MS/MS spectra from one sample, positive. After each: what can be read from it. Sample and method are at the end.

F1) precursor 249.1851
95.0856 : 0.02 / 105.0700 : 0.02
107.0855 : 0.03 "C8H11+" / 109.1013 : 0.02
117.0700 : 0.03 "C9H9+" / 118.0778 : 0.07 "C9H10+•"
119.0856 : 0.04 "C9H11+" / 121.1012 : 0.02
133.0649 : 0.03 "C9H9O+" / 133.1013 : 0.06 "C10H13+"
147.1169 : 0.05 "C11H15+" / 150.0677 : 0.21 "C9H10O2+•"
153.0911 : 0.03 "C9H13O2+ loss of C7H12" / 160.1249 : 0.10 "C12H16+•"
161.0963 : 0.61 "C11H13O+ loss of C5H12O" / 165.0912 : 0.02
176.1197 : 0.08 "C12H16O+•" / 189.1638 : 0.04 "C14H21+ loss of C2H4O2"
193.1224 : 0.03 "C12H17O2+ loss of C4H8" / 203.1797 : 0.06 "C15H23+ loss of CH2O2"
231.1746 : 0.04 "C16H23O+ loss of H2O" / 249.1851 : 1.00 "C16H25O2+ (precursor)"
Annotation?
Tentative composition C16H25O2+. RT = 311 s

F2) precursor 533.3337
89.0598 : 0.01 / 98.9843 : 1.00 "H4O4P+"
116.9947 : 0.01 / 155.0470 : 0.23 "C4H12O4P+"
211.1096 : 0.19 "C8H20O4P+" / 267.1722 : 0.14 "C12H28O4P+"
447.3495 : 0.02
Annotation?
Composition C24H55O8P2+; not identified further. Likely class: Organic phosphoric acids and derivatives. RT = 311 s.
Chance of each structure for C12H27O4P [2M+H]+: Tributyl phosphate, CCCCOP(=O)(OCCCC)OCCCC (0.30); Triisobutyl phosphate, CC(C)COP(=O)(OCC(C)C)OCC(C)C (0.09); none of these (0.61)

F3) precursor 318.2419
93.0700 : 0.03 "C7H9+" / 94.0777 : 0.01
107.0855 : 0.05 "C8H11+" / 109.1014 : 0.02 "C8H13+"
122.1092 : 0.13 / 123.1169 : 0.03 "C9H15+"
125.0962 : 0.02 "C8H13O+" / 133.1013 : 0.01 "C10H13+"
148.1249 : 0.03 "C11H16+•" / 151.1119 : 0.02 "C10H15O+"
164.1198 : 0.04 "C11H16O+•" / 215.1431 : 0.02
244.2142 : 0.02 / 254.1998 : 0.02
255.1747 : 0.01 / 255.2106 : 0.01
261.1493 : 0.01 / 272.2124 : 0.16
300.1595 : 0.03 / 300.2004 : 0.02
301.2162 : 0.02 / 318.2409 : 1.00 "C18H33NNaO2+ (precursor)"
Identity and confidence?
Composition C18H33NNaO2+; not identified further. Another ion of the same compound would help confirm this. RT = 312 s

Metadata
Organism or sample type: Amycolatopsis
Mass spectrometer: Q-Exactive
Preparation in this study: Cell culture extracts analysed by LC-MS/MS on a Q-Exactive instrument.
Study design: Non-targeted MS/MS profiling of extracts from Amycolatopsis cell cultures, with blank runs included.
Method: Q-Exactive LC-MS/MS
Material: cell culture extract
Title: Amycolatopsis Extracts
MassIVE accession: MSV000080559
